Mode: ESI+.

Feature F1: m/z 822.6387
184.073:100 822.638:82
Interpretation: C48H89NO7P+; most likely C48H88NO7P as [M+H]+. No structure assigned. Likely class: Glycerophospholipids. (p = 1.00).
Annotated peaks: 822.638 = C48H89NO7P+ (precursor); 184.073 = C5H15NO4P+

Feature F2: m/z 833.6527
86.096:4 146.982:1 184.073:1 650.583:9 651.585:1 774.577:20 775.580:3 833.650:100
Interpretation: C47H91N2NaO6P+; most likely C47H91N2O6P as [M+Na]+. No structure assigned. (p = 0.98).
Annotated peaks: 833.650 = C47H91N2NaO6P+ (precursor); 774.577 = C44H82NNaO6P+; 146.982 = C2H5NaO4P+; 86.096 = C5H12N+

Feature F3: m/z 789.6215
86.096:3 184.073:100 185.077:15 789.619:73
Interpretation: Not annotated.

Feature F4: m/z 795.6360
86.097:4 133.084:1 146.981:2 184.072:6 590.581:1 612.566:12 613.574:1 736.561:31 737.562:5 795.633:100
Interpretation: C44H89N2NaO6P+; most likely C44H89N2O6P as [M+Na]+. No structure assigned. Likely class: Sphingolipids. (p = 0.93).
Annotated peaks: 795.633 = C44H89N2NaO6P+ (precursor); 736.561 = C41H80NNaO6P+; 86.097 = C5H12N+

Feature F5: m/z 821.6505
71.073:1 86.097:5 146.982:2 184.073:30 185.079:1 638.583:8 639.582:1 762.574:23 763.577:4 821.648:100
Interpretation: The ion is C46H91N2NaO6P+. Likely class: Sphingolipids. (p = 0.97).
Annotated peaks: 821.648 = C46H91N2NaO6P+ (precursor); 762.574 = C43H82NNaO6P+; 638.583 = C41H77NNaO2+; 146.982 = C2H5NaO4P+; 86.097 = C5H12N+

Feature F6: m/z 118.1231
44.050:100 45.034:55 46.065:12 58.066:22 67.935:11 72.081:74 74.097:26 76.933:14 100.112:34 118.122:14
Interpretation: Putatively N,N-Diethylethanolamine (C6H15NO, [M+H]+): CCN(CC)CCO.
Annotated peaks: 118.122 = C6H16NO+ (precursor); 100.112 = C6H14N+; 74.097 = C4H12N+; 72.081 = C4H10N+; 58.066 = C3H8N+; 46.065 = C2H8N+; 45.034 = C2H5O+; 44.050 = C2H6N+

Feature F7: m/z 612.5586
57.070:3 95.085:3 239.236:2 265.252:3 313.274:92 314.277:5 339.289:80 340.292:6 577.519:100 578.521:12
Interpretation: DG 16:0_18:1, C37H70O5, [M+NH4]+; diacylglycerol by its class-specific fragments.
Annotated peaks: 577.519 = C37H69O4+; 339.289 = C21H39O3+; 313.274 = C19H37O3+

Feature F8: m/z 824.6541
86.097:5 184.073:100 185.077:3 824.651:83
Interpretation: Level 3: PC O-40:4 | C48H90NO7P | [M+H]+.
Annotated peaks: 824.651 = C48H91NO7P+ (precursor); 184.073 = C5H15NO4P+; 86.097 = C5H12N+

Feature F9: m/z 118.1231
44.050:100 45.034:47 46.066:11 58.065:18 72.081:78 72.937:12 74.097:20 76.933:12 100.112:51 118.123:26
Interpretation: C6H15NO, seen as [M+H]+. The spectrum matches N,N-Diethylethanolamine, CCN(CC)CCO (MSI level 2).
Annotated peaks: 118.123 = C6H16NO+ (precursor); 100.112 = C6H14N+; 74.097 = C4H12N+; 72.081 = C4H10N+; 58.065 = C3H8N+; 46.066 = C2H8N+; 45.034 = C2H5O+; 44.050 = C2H6N+

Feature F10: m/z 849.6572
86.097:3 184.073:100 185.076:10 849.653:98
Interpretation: Unassigned.

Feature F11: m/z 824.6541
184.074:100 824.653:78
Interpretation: Lipid PC O-40:4 (C48H90NO7P, [M+H]+); chains and positions are not fixed. (p = 0.93).
Annotated peaks: 824.653 = C48H91NO7P+ (precursor); 184.074 = C5H15NO4P+

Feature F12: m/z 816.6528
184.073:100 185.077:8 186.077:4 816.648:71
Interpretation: C46H91NO8P+; most likely C46H90NO8P as [M+H]+. No structure assigned. (p = 1.00).
Annotated peaks: 816.648 = C46H91NO8P+ (precursor); 184.073 = C5H15NO4P+

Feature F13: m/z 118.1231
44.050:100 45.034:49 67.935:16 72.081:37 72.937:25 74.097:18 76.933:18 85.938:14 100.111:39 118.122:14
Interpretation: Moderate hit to N,N-Diethylethanolamine, CCN(CC)CCO; C6H15NO as [M+H]+. The formula is firmer than the structure.
Annotated peaks: 118.122 = C6H16NO+ (precursor); 100.111 = C6H14N+; 74.097 = C4H12N+; 72.081 = C4H10N+; 45.034 = C2H5O+; 44.050 = C2H6N+

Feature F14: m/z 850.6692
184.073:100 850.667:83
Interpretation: [M+H]+ of PC O-42:5, C50H92NO7P (rule-based lipid annotation).
Annotated peaks: 850.667 = C50H93NO7P+ (precursor); 184.073 = C5H15NO4P+

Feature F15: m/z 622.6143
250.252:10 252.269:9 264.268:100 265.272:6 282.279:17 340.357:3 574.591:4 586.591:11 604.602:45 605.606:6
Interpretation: Lipid: Cer 18:1;O2/22:0 (C40H79NO3, [M+H]+). Double-bond positions are not determined.
Annotated peaks: 604.602 = C40H78NO2+; 586.591 = C40H76NO+; 282.279 = C18H36NO+; 264.268 = C18H34N+; 252.269 = C17H34N+; 250.252 = C17H32N+

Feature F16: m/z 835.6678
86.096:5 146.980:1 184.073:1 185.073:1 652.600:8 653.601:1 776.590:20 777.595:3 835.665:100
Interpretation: Lipid SM 42:2;O2 (C47H93N2O6P, [M+Na]+); chains and positions are not fixed. (p = 0.98).
Annotated peaks: 835.665 = C47H93N2NaO6P+ (precursor); 776.590 = C44H84NNaO6P+; 86.096 = C5H12N+

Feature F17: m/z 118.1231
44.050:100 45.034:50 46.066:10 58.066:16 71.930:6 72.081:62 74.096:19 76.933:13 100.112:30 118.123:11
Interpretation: [M+H]+ of N,N-Diethylethanolamine (C6H15NO); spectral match. CCN(CC)CCO.
Annotated peaks: 118.123 = C6H16NO+ (precursor); 100.112 = C6H14N+; 74.096 = C4H12N+; 72.081 = C4H10N+; 58.066 = C3H8N+; 46.066 = C2H8N+; 45.034 = C2H5O+; 44.050 = C2H6N+

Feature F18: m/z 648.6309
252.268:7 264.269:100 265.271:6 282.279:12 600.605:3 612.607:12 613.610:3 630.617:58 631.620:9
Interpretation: [M+H]+ of Cer 18:1;O2/24:1, C42H81NO3 (rule-based lipid annotation).
Annotated peaks: 630.617 = C42H80NO2+; 612.607 = C42H78NO+; 282.279 = C18H36NO+; 264.269 = C18H34N+; 252.268 = C17H34N+

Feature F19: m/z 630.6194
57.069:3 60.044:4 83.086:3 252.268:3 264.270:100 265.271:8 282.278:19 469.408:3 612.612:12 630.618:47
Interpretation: The ion is C42H80NO2+. Another ion of the same compound would help confirm this. (p = 0.90).
Annotated peaks: 630.618 = C42H80NO2+ (precursor); 282.278 = C18H36NO+; 264.270 = C18H34N+; 60.044 = C2H6NO+

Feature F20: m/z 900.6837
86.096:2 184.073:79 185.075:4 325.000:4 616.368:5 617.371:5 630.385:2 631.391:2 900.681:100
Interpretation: The ion is C54H95NO7P+. (p = 0.93).
Annotated peaks: 900.681 = C54H95NO7P+ (precursor); 184.073 = C5H15NO4P+

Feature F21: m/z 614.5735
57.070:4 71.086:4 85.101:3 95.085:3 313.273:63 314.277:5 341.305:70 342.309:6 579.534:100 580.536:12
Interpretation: DG 16:0_18:0, C37H72O5, [M+NH4]+; diacylglycerol by its class-specific fragments.
Annotated peaks: 579.534 = C37H71O4+; 341.305 = C21H41O3+; 313.273 = C19H37O3+; 57.070 = C4H9+

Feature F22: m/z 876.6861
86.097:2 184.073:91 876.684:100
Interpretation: C52H95NO7P+; most likely C52H94NO7P as [M+H]+. No structure assigned. (p = 0.90).
Annotated peaks: 876.684 = C52H95NO7P+ (precursor); 184.073 = C5H15NO4P+

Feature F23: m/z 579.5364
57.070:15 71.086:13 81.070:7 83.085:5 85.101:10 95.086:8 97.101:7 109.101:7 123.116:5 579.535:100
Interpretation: The ion is C37H71O4+. Likely class: Glycerolipids. (p = 1.00).
Annotated peaks: 579.535 = C37H71O4+ (precursor); 123.116 = C9H15+; 109.101 = C8H13+; 97.101 = C7H13+; 95.086 = C7H11+; 85.101 = C6H13+; 83.085 = C6H11+; 81.070 = C6H9+; 71.086 = C5H11+; 57.070 = C4H9+

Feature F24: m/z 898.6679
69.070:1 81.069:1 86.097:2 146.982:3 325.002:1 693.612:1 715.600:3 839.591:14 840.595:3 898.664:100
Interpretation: C52H94NNaO7P+; most likely C52H94NO7P as [M+Na]+. No structure assigned. (p = 0.97).
Annotated peaks: 898.664 = C52H94NNaO7P+ (precursor); 839.591 = C49H85NaO7P+; 146.982 = C2H5NaO4P+; 86.097 = C5H12N+; 81.069 = C6H9+; 69.070 = C5H9+

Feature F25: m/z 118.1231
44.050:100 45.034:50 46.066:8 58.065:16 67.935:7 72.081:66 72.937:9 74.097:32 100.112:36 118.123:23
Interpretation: [M+H]+ of N,N-Diethylethanolamine (C6H15NO); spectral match. CCN(CC)CCO.
Annotated peaks: 118.123 = C6H16NO+ (precursor); 100.112 = C6H14N+; 74.097 = C4H12N+; 72.081 = C4H10N+; 58.065 = C3H8N+; 46.066 = C2H8N+; 45.034 = C2H5O+; 44.050 = C2H6N+

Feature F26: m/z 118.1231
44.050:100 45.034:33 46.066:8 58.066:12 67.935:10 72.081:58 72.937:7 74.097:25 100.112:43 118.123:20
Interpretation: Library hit: N,N-Diethylethanolamine; C6H15NO; [M+H]+; CCN(CC)CCO.
Annotated peaks: 118.123 = C6H16NO+ (precursor); 100.112 = C6H14N+; 74.097 = C4H12N+; 72.081 = C4H10N+; 58.066 = C3H8N+; 46.066 = C2H8N+; 45.034 = C2H5O+; 44.050 = C2H6N+

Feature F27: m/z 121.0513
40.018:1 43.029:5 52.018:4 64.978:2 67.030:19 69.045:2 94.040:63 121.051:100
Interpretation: [M+H]+ of Purine (C5H4N4); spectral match. c1ncc2nc[nH]c2n1.
Annotated peaks: 121.051 = C5H5N4+ (precursor); 94.040 = C4H4N3+; 67.030 = C3H3N2+; 52.018 = C3H2N+; 40.018 = C2H2N+

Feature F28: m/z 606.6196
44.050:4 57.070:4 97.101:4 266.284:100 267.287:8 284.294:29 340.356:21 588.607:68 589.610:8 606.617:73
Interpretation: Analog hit: Cer 40:1;O2 | [M+H]+ | delta -15.9949 | -O. Ion C40H80NO2+, neutral C40H79NO2. The scaffold is a hypothesis.
Annotated peaks: 606.617 = C40H80NO2+ (precursor); 588.607 = C40H78NO+; 340.356 = C22H46NO+; 284.294 = C18H38NO+; 266.284 = C18H36N+; 97.101 = C7H13+

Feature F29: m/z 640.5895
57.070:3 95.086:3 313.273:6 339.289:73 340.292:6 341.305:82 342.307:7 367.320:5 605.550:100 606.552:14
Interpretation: Head-group and chain ions give diacylglycerol: DG 18:0_18:1, C39H74O5, [M+NH4]+.
Annotated peaks: 605.550 = C39H73O4+; 367.320 = C23H43O3+; 341.305 = C21H41O3+; 339.289 = C21H39O3+; 313.273 = C19H37O3+

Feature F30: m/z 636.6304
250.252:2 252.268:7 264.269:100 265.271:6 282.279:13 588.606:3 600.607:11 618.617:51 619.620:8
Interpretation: ceramide; Cer 18:1;O2/23:0; C41H81NO3; [M+H]+.
Annotated peaks: 618.617 = C41H80NO2+; 600.607 = C41H78NO+; 282.279 = C18H36NO+; 264.269 = C18H34N+; 252.268 = C17H34N+

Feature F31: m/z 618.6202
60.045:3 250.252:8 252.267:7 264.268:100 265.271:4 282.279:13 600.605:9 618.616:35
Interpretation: The ion is C41H80NO2+. Likely class: Sphingolipids. (p = 1.00).
Annotated peaks: 618.616 = C41H80NO2+ (precursor); 600.605 = C41H78NO+; 282.279 = C18H36NO+; 264.268 = C18H34N+; 252.267 = C17H34N+; 250.252 = C17H32N+

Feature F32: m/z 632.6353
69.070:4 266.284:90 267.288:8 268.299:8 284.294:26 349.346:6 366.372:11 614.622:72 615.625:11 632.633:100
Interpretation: The ion is C42H82NO2+. (p = 1.00).
Annotated peaks: 632.633 = C42H82NO2+ (precursor); 614.622 = C42H80NO+; 366.372 = C24H48NO+; 349.346 = C24H45O+; 284.294 = C18H38NO+; 268.299 = C18H38N+; 266.284 = C18H36N+; 69.070 = C5H9+

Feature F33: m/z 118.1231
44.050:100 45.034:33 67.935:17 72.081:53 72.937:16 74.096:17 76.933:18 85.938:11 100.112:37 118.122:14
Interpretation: Formula C6H15NO, ion [M+H]+. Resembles N,N-Diethylethanolamine (CCN(CC)CCO) but not peak for peak; possibly an isomer.
Annotated peaks: 118.122 = C6H16NO+ (precursor); 100.112 = C6H14N+; 74.096 = C4H12N+; 72.081 = C4H10N+; 45.034 = C2H5O+; 44.050 = C2H6N+

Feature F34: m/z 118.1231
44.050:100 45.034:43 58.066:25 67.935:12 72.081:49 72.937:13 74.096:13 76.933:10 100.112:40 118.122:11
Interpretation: C6H15NO, seen as [M+H]+. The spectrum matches N,N-Diethylethanolamine, CCN(CC)CCO (MSI level 2).
Annotated peaks: 118.122 = C6H16NO+ (precursor); 100.112 = C6H14N+; 74.096 = C4H12N+; 72.081 = C4H10N+; 58.066 = C3H8N+; 45.034 = C2H5O+; 44.050 = C2H6N+

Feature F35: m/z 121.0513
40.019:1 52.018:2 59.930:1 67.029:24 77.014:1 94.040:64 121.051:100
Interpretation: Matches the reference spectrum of Purine. Formula C5H4N4, ion [M+H]+, structure c1nc2cncnc2[nH]1.
Annotated peaks: 121.051 = C5H5N4+ (precursor); 94.040 = C4H4N3+; 77.014 = C4HN2+; 67.029 = C3H3N2+; 52.018 = C3H2N+; 40.019 = C2H2N+

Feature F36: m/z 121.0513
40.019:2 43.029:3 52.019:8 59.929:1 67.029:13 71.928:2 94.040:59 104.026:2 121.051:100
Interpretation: Level 2: Purine | C5H4N4 | [M+H]+ | c1ncc2nc[nH]c2n1.
Annotated peaks: 121.051 = C5H5N4+ (precursor); 94.040 = C4H4N3+; 67.029 = C3H3N2+; 52.019 = C3H2N+; 40.019 = C2H2N+

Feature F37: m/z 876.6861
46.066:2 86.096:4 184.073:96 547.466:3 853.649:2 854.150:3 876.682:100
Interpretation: [M+H]+ of PC O-44:6, C52H94NO7P (rule-based lipid annotation).
Annotated peaks: 876.682 = C52H95NO7P+ (precursor); 184.073 = C5H15NO4P+; 86.096 = C5H12N+

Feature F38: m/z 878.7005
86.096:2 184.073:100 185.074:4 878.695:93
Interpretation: ether phosphatidylcholine; PC O-44:5; C52H96NO7P; [M+H]+.
Annotated peaks: 878.695 = C52H97NO7P+ (precursor); 184.073 = C5H15NO4P+

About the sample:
Sample origin: Homo sapiens
Acquired on: 6545 Q-TOF LC/MS
Study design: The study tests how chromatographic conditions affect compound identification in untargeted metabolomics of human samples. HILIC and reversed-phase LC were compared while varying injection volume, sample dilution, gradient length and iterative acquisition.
This injection: dose: 30 uL injection
Study: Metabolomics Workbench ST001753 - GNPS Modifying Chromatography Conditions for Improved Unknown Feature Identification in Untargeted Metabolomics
